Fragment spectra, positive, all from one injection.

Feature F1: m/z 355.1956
73.0289; 999 = C3H5O2+ / 89.0601; 729 = C4H9O2+ / 133.0859; 400 / 57.0706; 80 = C4H9+ / 177.1117; 75 / 327.2000; 73 / 81.0703; 73 = C6H9+ / 67.0548; 71 = C5H7+ / 69.0703; 70 = C5H9+ / 95.0858; 61 = C7H11+ / 71.0861; 48 = C5H11+ / 109.1013; 48 = C8H13+ / 91.0544; 44 = C7H7+ / 87.0443; 36 / 121.1013; 34 / 83.0858; 21 / 263.2375; 21 / 105.0700; 21
ID: C15H31O9+; most likely C15H30O9 as [M+H]+. No structure assigned. Likely class: Carboxylic acids and derivatives. Retention time: 0.2 min.
Ranked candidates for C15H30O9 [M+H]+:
- O=COCCOCCOCCOCCOCCOCCOCCO (in silico): 22%
- none of these: 78%

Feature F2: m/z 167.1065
93.0702; 999 = C7H9+ (C3H6O2 lost) / 79.0547; 969 = C6H7+ (C4H8O2 lost) / 167.1064; 644 = C10H15O2+ (precursor) / 83.0495; 597 = C5H7O+ (C5H8O lost) / 107.0857; 402 = C8H11+ (C2H4O2 lost) / 55.0549; 401 = C4H7+ / 69.0704; 379 = C5H9+ (C5H6O2 lost) / 95.0495; 376 = C6H7O+ (C4H8O lost) / 121.1011; 373 = C9H13+ (CH2O2 lost) / 81.0703; 353 = C6H9+ (C4H6O2 lost) / 67.0548; 332 = C5H7+ / 149.0232; 313 / 97.0652; 296 = C6H9O+ (C4H6O lost) / 91.0545; 285 = C7H7+ (C3H8O2 lost) / 95.0857; 254 = C7H11+ (C3H4O2 lost) / 121.0649; 227 = C8H9O+ (C2H6O lost) / 107.0493; 211 = C7H7O+ (C3H8O lost) / 149.0960; 200 = C10H13O+ (H2O lost)
ID: C10H15O2+; most likely C10H14O2 as [M+H]+. No structure assigned. Retention time: 0.2 min.
Ranked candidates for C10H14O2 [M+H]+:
- Nepetalactone, CC1=COC(=O)C2C(C)CCC12: 7%
- 3-propan-2-ylidene-5-prop-1-en-2-yloxolan-2-one, C=C(C)C1CC(=C(C)C)C(=O)O1: 7%
- Mintlactone, CC1=C2CCC(C)CC2OC1=O: 4%
- 2,4-dimethyl-3-(2-methylprop-1-enyl)-2H-furan-5-one, CC(C)=CC1=C(C)C(=O)OC1C: 4%
- none of these: 78%

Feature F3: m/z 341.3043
341.3041; 999 = C21H41O3+ (precursor) / 57.0705; 572 = C4H9+ / 71.0860; 313 = C5H11+ / 91.0545; 273 = C7H7+ / 85.1015; 182 = C6H13+ / 95.0857; 173 = C7H11+ / 57.0342; 129 = C3H5O+ / 81.0704; 120 = C6H9+ / 69.0704; 101 = C5H9+ / 67.0549; 95 = C5H7+ / 83.0859; 93 = C6H11+ / 103.0391; 88 = C4H7O3+ / 89.0602; 87 / 97.1015; 85 = C7H13+ / 55.0549; 83 = C4H7+ / 105.0701; 79 = C8H9+ / 109.1012; 57 = C8H13+ / 185.0260; 46
ID: Composition C21H41O3+; not identified further. Likely class: Glycerolipids. Retention time: 0.2 min.

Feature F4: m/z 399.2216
73.0289; 999 = C3H5O2+ / 89.0601; 634 = C4H9O2+ / 133.0858; 393 / 177.1118; 87 / 70.0124; 76 / 95.0860; 60 = C7H11+ / 57.0706; 58 = C4H9+ / 81.0704; 40 = C6H9+ / 71.0861; 39 / 69.0704; 24 / 381.3143; 23 / 129.0548; 21
ID: C17H35O10+; most likely C17H34O10 as [M+H]+. No structure assigned. Retention time: 0.2 min.
Ranked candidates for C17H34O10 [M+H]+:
- O=COCCOCCOCCOCCOCCOCCOCCOCCO (in silico): 17%
- O=C(O)CCOCCOCCOCCOCCOCCOCCOCCO: 15%
- none of these: 68%

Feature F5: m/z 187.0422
106.0779; 999 = C8H10+• / 105.0701; 913 = C8H9+ (H2O3S lost) / 123.0804; 511 = C8H11O+ (O2S lost) / 91.0545; 334 = C7H7+ (CH4O3S lost) / 187.0421; 289 = C8H11O3S+ (precursor) / 79.0547; 275 = C6H7+ / 107.0857; 195 = C8H11+ (SO3 lost) / 133.0759; 182 / 169.0315; 143 = C8H9O2S+ (H2O lost) / 103.0545; 140 / 95.0494; 83 = C6H7O+ (C2H4O2S lost) / 159.0108; 70 = C6H7O3S+ (C2H4 lost) / 95.0858; 44 = C7H11+ (CO3S lost) / 122.0727; 41 / 107.0493; 36 / 53.0393; 33 / 131.0853; 26 / 108.0570; 25
ID: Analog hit: p-Toluenesulfonic acid | Cc1ccc(S(=O)(=O)O)cc1 | [M+H]+ | delta +14.0157 | +CH2. (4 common, 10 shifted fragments) That gives C8H10O3S ([M+H]+). Most simply one more CH2 (methylated form or homolog), position undetermined. The formula is firmer than the structure. Retention time: 0.2 min.

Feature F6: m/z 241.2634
200.2370; 999 = C13H30N+ (C2H3N lost) / 241.2632; 615 = C15H33N2+ (precursor) / 57.0705; 133 = C4H9+ / 56.0502; 65 = C3H6N+ / 71.0861; 61 = C5H11+ / 73.0765; 43 = C3H9N2+ / 85.1016; 25 / 69.0705; 21 / 55.0549; 21
ID: Composition C15H33N2+; not identified further. Retention time: 0.2 min.

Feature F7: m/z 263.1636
87.0444; 999 = C4H7O2+ / 95.0858; 992 = C7H11+ / 81.0704; 798 = C6H9+ / 67.0548; 796 = C5H7+ / 206.8874; 774 / 224.8982; 625 / 263.1632; 513 = C16H23O3+ (precursor) / 79.0548; 412 = C6H7+ / 239.9316; 396 / 123.0440; 354 = C7H7O2+ / 109.1014; 348 = C8H13+ / 234.8821; 345 / 133.1012; 343 / 83.0860; 337 = C6H11+ / 55.0549; 336 = C4H7+ / 93.0702; 327 = C7H9+ / 245.2261; 312 / 216.9924; 289
ID: Composition C16H23O3+; not identified further. Retention time: 0.2 min.

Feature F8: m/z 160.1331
160.1330; 999 = C8H18NO2+ (precursor) / 101.0600; 559 = C5H9O2+ (C3H9N lost) / 60.0814; 377 = C3H10N+ / 55.0549; 277 = C4H7+ / 83.0495; 86 = C5H7O+ (C3H11NO lost) / 59.0498; 46 = C3H7O+ / 113.9638; 42 / 72.9377; 12
ID: Composition C8H18NO2+; not identified further. Retention time: 0.3 min.

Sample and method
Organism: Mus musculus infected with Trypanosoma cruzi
MS platform: q-exactive plus
Sample metadata: health: chronic Chagas disease; material: left ventricle, inner wall; treatment: Trypanosoma cruzi infection
Study: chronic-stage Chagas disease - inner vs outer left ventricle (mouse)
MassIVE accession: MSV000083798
